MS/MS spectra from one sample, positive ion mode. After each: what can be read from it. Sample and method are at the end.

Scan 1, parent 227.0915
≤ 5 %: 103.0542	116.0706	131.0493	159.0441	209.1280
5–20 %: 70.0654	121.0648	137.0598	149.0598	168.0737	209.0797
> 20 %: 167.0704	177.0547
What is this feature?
Likely formula C11H14O5 ([M+H]+, ion C11H15O5+). Estimated probability 0.98. Elutes at 0.4 min.
Peak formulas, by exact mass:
  121.0648 C8H9O+
  131.0493 C9H7O+ (loss of C2H8O4)
  137.0598 C8H9O2+ (loss of C3H6O3)
  149.0598 C9H9O2+ (loss of C2H6O3)
  159.0441 C10H7O2+ (loss of CH8O3)
  167.0704 C9H11O3+ (loss of C2H4O2)
  177.0547 C10H9O3+ (loss of CH6O2)
  209.0797 C11H13O4+ (loss of H2O)

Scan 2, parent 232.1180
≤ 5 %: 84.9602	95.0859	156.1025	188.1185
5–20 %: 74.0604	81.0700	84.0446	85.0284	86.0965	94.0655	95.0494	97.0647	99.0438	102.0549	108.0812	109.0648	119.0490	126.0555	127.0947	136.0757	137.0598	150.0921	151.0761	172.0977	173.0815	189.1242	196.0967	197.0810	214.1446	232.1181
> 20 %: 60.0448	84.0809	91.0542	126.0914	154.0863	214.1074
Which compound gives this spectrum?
Likely formula C10H17NO5 ([M+H]+, ion C10H18NO5+). Estimated probability 0.92. Elutes at 0.5 min.
Peak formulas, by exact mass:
  60.0448 C2H6NO+
  74.0604 C3H8NO+
  81.0700 C6H9+
  84.0446 C4H6NO+
  84.0809 C5H10N+
  85.0284 C4H5O2+
  86.0965 C5H12N+
  91.0542 C7H7+
  94.0655 C6H8N+
  95.0494 C6H7O+
  95.0859 C7H11+
  97.0647 C6H9O+
  99.0438 C5H7O2+
  102.0549 C4H8NO2+
  108.0812 C7H10N+
  109.0648 C7H9O+
  119.0490 C8H7O+
  126.0555 C6H8NO2+
  126.0914 C7H12NO+
  136.0757 C8H10NO+ (loss of C2H8O4)
  137.0598 C8H9O2+ (loss of C2H9NO3)
  150.0921 C9H12NO+ (loss of CH6O4)
  151.0761 C9H11O2+ (loss of CH7NO3)
  154.0863 C8H12NO2+ (loss of C2H6O3)
  156.1025 C8H14NO2+ (loss of C2H4O3)
  172.0977 C8H14NO3+ (loss of C2H4O2)
  173.0815 C8H13O4+ (loss of C2H5NO)
  196.0967 C10H14NO3+ (loss of 2 H2O)
  197.0810 C10H13O4+ (loss of H2O + NH3)
  214.1074 C10H16NO4+ (loss of H2O)
  232.1181 C10H18NO5+ (precursor)

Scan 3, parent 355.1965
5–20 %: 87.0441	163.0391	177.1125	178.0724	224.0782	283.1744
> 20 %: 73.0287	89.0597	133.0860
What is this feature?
Likely formula C15H30O9 ([M+H]+, ion C15H31O9+). Estimated probability 0.97. Elutes at 0.5 min.
Peak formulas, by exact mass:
  73.0287 C3H5O2+
  87.0441 C4H7O2+
  89.0597 C4H9O2+
  133.0860 C6H13O3+
  163.0391 C9H7O3+
  177.1125 C8H17O4+
  283.1744 C12H27O7+ (loss of C3H4O2)
Structure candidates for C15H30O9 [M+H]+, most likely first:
  O=COCCOCCOCCOCCOCCOCCOCCO (in silico), p=0.22
  other, p=0.78

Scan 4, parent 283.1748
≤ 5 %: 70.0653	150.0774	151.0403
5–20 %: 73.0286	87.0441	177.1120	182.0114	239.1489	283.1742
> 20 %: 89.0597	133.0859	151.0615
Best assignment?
[M+H]+ of C12H26O7. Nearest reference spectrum Hexaethylene glycol, OCCOCCOCCOCCOCCOCCO; the fit is partial, so an isomer is as likely. Elutes at 0.5 min.
Peak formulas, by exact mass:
  87.0441 C4H7O2+
  89.0597 C4H9O2+
  133.0859 C6H13O3+
  177.1120 C8H17O4+
  239.1489 C10H23O6+ (loss of C2H4O)
  283.1742 C12H27O7+ (precursor)

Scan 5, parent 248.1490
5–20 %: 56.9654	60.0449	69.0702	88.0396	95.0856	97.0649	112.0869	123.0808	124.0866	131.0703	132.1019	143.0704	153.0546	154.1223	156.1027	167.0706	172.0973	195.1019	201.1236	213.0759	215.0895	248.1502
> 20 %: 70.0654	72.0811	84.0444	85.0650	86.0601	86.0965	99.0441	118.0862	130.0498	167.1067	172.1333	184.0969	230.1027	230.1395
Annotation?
Likely formula C11H21NO5 ([M+H]+, ion C11H22NO5+). Estimated probability 0.98. Elutes at 0.5 min.
Peak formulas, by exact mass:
  60.0449 C2H6NO+
  69.0702 C5H9+
  70.0654 C4H8N+
  72.0811 C4H10N+
  84.0444 C4H6NO+
  85.0650 C5H9O+
  86.0601 C4H8NO+
  86.0965 C5H12N+
  88.0396 C3H6NO2+
  95.0856 C7H11+
  97.0649 C6H9O+
  99.0441 C5H7O2+
  118.0862 C5H12NO2+
  123.0808 C8H11O+
  130.0498 C5H8NO3+
  131.0703 C6H11O3+
  132.1019 C6H14NO2+
  143.0704 C7H11O3+
  153.0546 C8H9O3+ (loss of C3H13NO2)
  154.1223 C9H16NO+ (loss of C2H6O4)
  156.1027 C8H14NO2+ (loss of C3H8O3)
  167.0706 C9H11O3+ (loss of C2H11NO2)
  167.1067 C10H15O2+ (loss of CH7NO3)
  172.0973 C8H14NO3+ (loss of C3H8O2)
  172.1333 C9H18NO2+ (loss of C2H4O3)
  184.0969 C9H14NO3+ (loss of C2H8O2)
  195.1019 C11H15O3+ (loss of 2 H2O + NH3)
  230.1395 C11H20NO4+ (loss of H2O)
  248.1502 C11H22NO5+ (precursor)

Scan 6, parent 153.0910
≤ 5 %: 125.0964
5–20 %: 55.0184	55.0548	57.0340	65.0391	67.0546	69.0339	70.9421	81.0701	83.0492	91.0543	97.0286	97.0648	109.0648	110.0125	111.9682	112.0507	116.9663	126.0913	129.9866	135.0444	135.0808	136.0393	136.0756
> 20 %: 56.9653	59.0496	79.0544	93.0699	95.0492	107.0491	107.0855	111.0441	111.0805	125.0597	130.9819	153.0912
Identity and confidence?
Ion formula C9H13O2+; adduct and structure open. Estimated probability 1.00. Elutes at 0.5 min.
Peak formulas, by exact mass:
  55.0184 C3H3O+ (loss of C6H10O)
  55.0548 C4H7+ (loss of C5H6O2)
  57.0340 C3H5O+ (loss of C6H8O)
  59.0496 C3H7O+ (loss of C6H6O)
  65.0391 C5H5+ (loss of C4H8O2)
  67.0546 C5H7+ (loss of C4H6O2)
  69.0339 C4H5O+ (loss of C5H8O)
  79.0544 C6H7+ (loss of C3H6O2)
  81.0701 C6H9+ (loss of C3H4O2)
  83.0492 C5H7O+ (loss of C4H6O)
  91.0543 C7H7+ (loss of C2H6O2)
  93.0699 C7H9+ (loss of C2H4O2)
  95.0492 C6H7O+ (loss of C3H6O)
  97.0286 C5H5O2+ (loss of C4H8)
  97.0648 C6H9O+ (loss of C3H4O)
  107.0491 C7H7O+ (loss of C2H6O)
  107.0855 C8H11+ (loss of CH2O2)
  109.0648 C7H9O+ (loss of C2H4O)
  111.0441 C6H7O2+ (loss of C3H6)
  111.0805 C7H11O+ (loss of C2H2O)
  125.0597 C7H9O2+ (loss of C2H4)
  125.0964 C8H13O+ (loss of CO)
  135.0808 C9H11O+ (loss of H2O)
  153.0912 C9H13O2+ (precursor)

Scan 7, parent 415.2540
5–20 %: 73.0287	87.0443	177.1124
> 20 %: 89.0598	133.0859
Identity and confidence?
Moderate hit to Nonaethylene glycol, OCCOCCOCCOCCOCCOCCOCCOCCOCCO; C18H38O10 as [M+H]+. The formula is firmer than the structure. Elutes at 0.5 min.
Peak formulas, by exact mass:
  87.0443 C4H7O2+
  89.0598 C4H9O2+
  133.0859 C6H13O3+
  177.1124 C8H17O4+

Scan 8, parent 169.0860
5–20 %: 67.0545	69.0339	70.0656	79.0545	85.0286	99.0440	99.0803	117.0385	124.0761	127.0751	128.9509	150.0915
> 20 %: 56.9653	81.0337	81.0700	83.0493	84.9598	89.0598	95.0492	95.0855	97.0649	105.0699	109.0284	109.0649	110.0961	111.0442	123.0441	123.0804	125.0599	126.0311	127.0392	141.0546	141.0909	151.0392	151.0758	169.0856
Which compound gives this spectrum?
Formula C9H12O3 ([M+H]+), rings plus double bonds: 4. No structure assigned. Elutes at 0.6 min.
Peak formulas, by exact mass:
  67.0545 C5H7+
  69.0339 C4H5O+
  79.0545 C6H7+ (loss of C3H6O3)
  81.0337 C5H5O+ (loss of C4H8O2)
  81.0700 C6H9+ (loss of C3H4O3)
  83.0493 C5H7O+ (loss of C4H6O2)
  85.0286 C4H5O2+ (loss of C5H8O)
  89.0598 C4H9O2+ (loss of C5H4O)
  95.0492 C6H7O+ (loss of C3H6O2)
  95.0855 C7H11+ (loss of C2H2O3)
  97.0649 C6H9O+ (loss of C3H4O2)
  99.0440 C5H7O2+ (loss of C4H6O)
  99.0803 C6H11O+ (loss of C3H2O2)
  105.0699 C8H9+ (loss of CH2O2 + H2O)
  109.0284 C6H5O2+ (loss of C3H8O)
  109.0649 C7H9O+ (loss of C2H4O2)
  111.0442 C6H7O2+ (loss of C3H6O)
  123.0441 C7H7O2+ (loss of C2H6O)
  123.0804 C8H11O+ (loss of CH2O2)
  125.0599 C7H9O2+ (loss of C2H4O)
  126.0311 C6H6O3+•
  127.0392 C6H7O3+ (loss of C3H6)
  127.0751 C7H11O2+ (loss of C2H2O)
  141.0546 C7H9O3+ (loss of C2H4)
  141.0909 C8H13O2+ (loss of CO)
  151.0758 C9H11O2+ (loss of H2O)
  169.0856 C9H13O3+ (precursor)

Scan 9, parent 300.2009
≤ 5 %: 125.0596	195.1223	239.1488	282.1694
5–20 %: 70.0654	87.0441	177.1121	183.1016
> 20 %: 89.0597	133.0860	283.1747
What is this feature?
Hexaethylene glycol, OCCOCCOCCOCCOCCOCCO; C12H26O7, [M+NH4]+. No standard was run. Estimated probability 0.93. Elutes at 0.6 min.
Peak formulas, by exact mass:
  87.0441 C4H7O2+
  89.0597 C4H9O2+ (piece *CCOCCO)
  133.0860 C6H13O3+ (piece *CCOCCOCCO)
  183.1016 C10H15O3+
  283.1747 C12H27O7+ (loss of NH3)
Structure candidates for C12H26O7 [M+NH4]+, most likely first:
  Hexaethylene glycol, OCCOCCOCCOCCOCCOCCO, p=0.93
  other, p=0.07

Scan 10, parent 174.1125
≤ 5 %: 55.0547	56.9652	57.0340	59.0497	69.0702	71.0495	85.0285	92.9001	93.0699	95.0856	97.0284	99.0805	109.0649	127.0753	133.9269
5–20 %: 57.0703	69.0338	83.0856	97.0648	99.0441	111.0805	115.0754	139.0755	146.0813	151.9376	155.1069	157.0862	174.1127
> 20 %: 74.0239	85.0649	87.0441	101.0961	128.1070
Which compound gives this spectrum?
Likely formula C8H15NO3 ([M+H]+, ion C8H16NO3+). Estimated probability 0.99. Elutes at 0.6 min.
Peak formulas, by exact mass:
  55.0547 C4H7+
  57.0340 C3H5O+
  57.0703 C4H9+
  59.0497 C3H7O+
  69.0338 C4H5O+
  71.0495 C4H7O+
  74.0239 C2H4NO2+
  83.0856 C6H11+ (loss of C2H5NO3)
  85.0649 C5H9O+ (loss of C3H7NO2)
  87.0441 C4H7O2+ (loss of C4H9NO)
  93.0699 C7H9+ (loss of CH7NO3)
  97.0648 C6H9O+ (loss of C2H7NO2)
  99.0441 C5H7O2+ (loss of C3H9NO)
  99.0805 C6H11O+ (loss of C2H5NO2)
  101.0961 C6H13O+ (loss of C2H3NO2)
  111.0805 C7H11O+ (loss of CH5NO2)
  115.0754 C6H11O2+ (loss of C2H5NO)
  127.0753 C7H11O2+ (loss of CH5NO)
  128.1070 C7H14NO+ (loss of CH2O2)
  139.0755 C8H11O2+ (loss of H2O + NH3)
  146.0813 C6H12NO3+ (loss of C2H4)
  157.0862 C8H13O3+ (loss of NH3)
  174.1127 C8H16NO3+ (precursor)
Structure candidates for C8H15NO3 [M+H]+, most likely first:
  2-amino-4-oxooctanoic acid, CCCCC(=O)CC(N)C(=O)O, p=0.12
  CC(C)CC(=O)CC(N)C(=O)O (in silico), p=0.04
  other, p=0.84

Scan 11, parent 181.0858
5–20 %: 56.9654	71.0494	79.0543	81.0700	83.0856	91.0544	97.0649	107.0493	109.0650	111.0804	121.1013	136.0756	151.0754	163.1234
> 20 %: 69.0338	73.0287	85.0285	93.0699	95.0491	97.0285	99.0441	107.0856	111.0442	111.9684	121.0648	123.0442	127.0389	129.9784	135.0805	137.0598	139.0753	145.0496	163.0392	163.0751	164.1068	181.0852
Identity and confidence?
Formula only (level 4): ion C10H13O3+; adduct uncertain. Elutes at 0.6 min.
Peak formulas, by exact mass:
  69.0338 C4H5O+
  71.0494 C4H7O+
  73.0287 C3H5O2+
  79.0543 C6H7+
  81.0700 C6H9+
  83.0856 C6H11+ (loss of C4H2O3)
  85.0285 C4H5O2+ (loss of C6H8O)
  91.0544 C7H7+ (loss of C3H6O3)
  93.0699 C7H9+ (loss of C3H4O3)
  95.0491 C6H7O+ (loss of C4H6O2)
  97.0285 C5H5O2+ (loss of C5H8O)
  97.0649 C6H9O+ (loss of C4H4O2)
  99.0441 C5H7O2+ (loss of C5H6O)
  107.0493 C7H7O+ (loss of C3H6O2)
  107.0856 C8H11+ (loss of C2H2O3)
  109.0650 C7H9O+ (loss of C3H4O2)
  111.0442 C6H7O2+ (loss of C4H6O)
  111.0804 C7H11O+ (loss of C3H2O2)
  121.0648 C8H9O+ (loss of C2H4O2)
  123.0442 C7H7O2+ (loss of C3H6O)
  127.0389 C6H7O3+ (loss of C4H6)
  135.0805 C9H11O+ (loss of CH2O2)
  137.0598 C8H9O2+ (loss of C2H4O)
  139.0753 C8H11O2+ (loss of C2H2O)
  151.0754 C9H11O2+ (loss of CH2O)
  163.0751 C10H11O2+ (loss of H2O)
  181.0852 C10H13O3+ (precursor)

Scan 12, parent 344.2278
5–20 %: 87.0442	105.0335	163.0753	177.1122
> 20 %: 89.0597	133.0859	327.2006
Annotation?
heptaethylene glycol, OCCOCCOCCOCCOCCOCCOCCO; C14H30O8, [M+NH4]+. No standard was run. Estimated probability 0.95. Elutes at 0.6 min.
Peak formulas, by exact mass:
  87.0442 C4H7O2+
  89.0597 C4H9O2+ (piece *CCOCCO)
  105.0335 C7H5O+
  133.0859 C6H13O3+ (piece *CCOCCOCCO)
  163.0753 C10H11O2+
  177.1122 C8H17O4+ (piece *CCOCCOCCOCCO)
  327.2006 C14H31O8+ (loss of NH3)
Structure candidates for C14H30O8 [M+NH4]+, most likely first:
  heptaethylene glycol, OCCOCCOCCOCCOCCOCCOCCO, p=0.95
  other, p=0.05

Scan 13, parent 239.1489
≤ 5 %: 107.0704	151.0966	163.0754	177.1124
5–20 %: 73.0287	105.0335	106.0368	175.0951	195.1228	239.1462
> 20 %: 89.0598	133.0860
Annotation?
Ion formula C10H23O6+; adduct and structure open. Possibly formed in the source. Estimated probability 1.00. Elutes at 0.6 min.
Peak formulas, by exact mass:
  73.0287 C3H5O2+
  89.0598 C4H9O2+
  105.0335 C7H5O+
  133.0860 C6H13O3+
  195.1228 C8H19O5+ (loss of C2H4O)
  239.1462 C10H23O6+ (precursor)

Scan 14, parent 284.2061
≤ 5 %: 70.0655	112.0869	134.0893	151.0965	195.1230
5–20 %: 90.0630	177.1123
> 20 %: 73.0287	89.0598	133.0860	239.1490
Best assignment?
Likely formula C12H26O6 ([M+NH4]+, ion C12H30NO6+). Estimated probability 0.92. Elutes at 0.6 min.
Peak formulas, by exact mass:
  73.0287 C3H5O2+
  89.0598 C4H9O2+
  133.0860 C6H13O3+
  195.1230 C8H19O5+ (loss of C4H11NO)
  239.1490 C10H23O6+ (loss of C2H7N)
Structure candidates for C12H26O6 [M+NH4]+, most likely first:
  3,6,9,12,15-Pentaoxaheptadecan-1-ol, CCOCCOCCOCCOCCOCCO, p=0.54
  other, p=0.46

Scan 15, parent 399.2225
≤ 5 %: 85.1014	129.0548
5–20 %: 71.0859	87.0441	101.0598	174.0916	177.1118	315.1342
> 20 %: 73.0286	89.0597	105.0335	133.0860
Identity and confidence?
Likely formula C17H34O10 ([M+H]+, ion C17H35O10+). Estimated probability 0.91. Elutes at 0.6 min.
Peak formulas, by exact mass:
  71.0859 C5H11+
  73.0286 C3H5O2+
  87.0441 C4H7O2+
  89.0597 C4H9O2+
  101.0598 C5H9O2+
  105.0335 C7H5O+
  133.0860 C6H13O3+
  177.1118 C8H17O4+
Structure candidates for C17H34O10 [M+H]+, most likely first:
  O=COCCOCCOCCOCCOCCOCCOCCOCCO (in silico), p=0.17
  O=C(O)CCOCCOCCOCCOCCOCCOCCOCCO, p=0.15
  other, p=0.68

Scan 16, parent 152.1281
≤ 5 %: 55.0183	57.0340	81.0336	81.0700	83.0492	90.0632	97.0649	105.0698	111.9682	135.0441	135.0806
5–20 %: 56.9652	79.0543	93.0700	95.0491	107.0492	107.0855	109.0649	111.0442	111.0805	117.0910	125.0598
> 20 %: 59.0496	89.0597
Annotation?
Likely formula C6H14O3 ([M+NH4]+, ion C6H18NO3+). Estimated probability 0.98. Elutes at 0.7 min.
Peak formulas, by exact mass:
  59.0496 C3H7O+ (loss of C3H11NO2)
  81.0700 C6H9+ (loss of H9NO3)
  83.0492 C5H7O+ (loss of CH11NO2)
  89.0597 C4H9O2+ (loss of C2H9NO)
  117.0910 C6H13O2+ (loss of H2O + NH3)

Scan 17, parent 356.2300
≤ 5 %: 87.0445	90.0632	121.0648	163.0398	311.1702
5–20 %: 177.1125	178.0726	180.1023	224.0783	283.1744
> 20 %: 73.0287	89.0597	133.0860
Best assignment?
Likely formula C15H30O8 ([M+NH4]+, ion C15H34NO8+). Estimated probability 0.96. Elutes at 0.7 min.
Peak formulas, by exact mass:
  73.0287 C3H5O2+
  89.0597 C4H9O2+
  133.0860 C6H13O3+
  177.1125 C8H17O4+
  180.1023 C10H14NO2+
  283.1744 C12H27O7+ (loss of C3H7NO)
  311.1702 C13H27O8+ (loss of C2H7N)
Structure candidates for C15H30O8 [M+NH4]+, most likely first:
  CCOC(=O)CCOCCOCCOCCOCCOCCO, p=0.18
  O=CCCOCCOCCOCCOCCOCCOCCO (in silico), p=0.13
  OCCOCCOCCOCCOCCOCCOCC1CO1, p=0.06
  other, p=0.63

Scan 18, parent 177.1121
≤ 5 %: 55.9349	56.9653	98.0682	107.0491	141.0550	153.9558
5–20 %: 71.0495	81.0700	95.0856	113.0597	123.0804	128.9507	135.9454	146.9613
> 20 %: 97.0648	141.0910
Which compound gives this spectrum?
Likely formula C8H16O4 ([M+H]+, ion C8H17O4+). Estimated probability 0.94. Elutes at 0.7 min.
Peak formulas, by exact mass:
  71.0495 C4H7O+
  81.0700 C6H9+ (loss of C2H8O4)
  95.0856 C7H11+ (loss of CH6O4)
  97.0648 C6H9O+ (loss of C2H8O3)
  113.0597 C6H9O2+ (loss of C2H8O2)
  123.0804 C8H11O+ (loss of 3 H2O)
  141.0910 C8H13O2+ (loss of 2 H2O)
Structure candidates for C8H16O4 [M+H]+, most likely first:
  CC(O)C1(O)CCC(O)OC1C (in silico), p=0.18
  2,3-Dihydropyrenophorolic acid, CC(O)CCC(O)CCC(=O)O, p=0.04
  other, p=0.78

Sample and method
Source given for the study: environmental samples
Mass spectrometer: Q Exactive
Study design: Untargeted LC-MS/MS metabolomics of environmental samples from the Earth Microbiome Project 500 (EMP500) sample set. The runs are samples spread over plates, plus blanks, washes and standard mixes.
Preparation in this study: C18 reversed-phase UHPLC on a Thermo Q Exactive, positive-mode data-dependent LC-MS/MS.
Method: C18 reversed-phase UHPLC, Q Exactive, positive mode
Study: EMP 500 Metabolomics
Keywords: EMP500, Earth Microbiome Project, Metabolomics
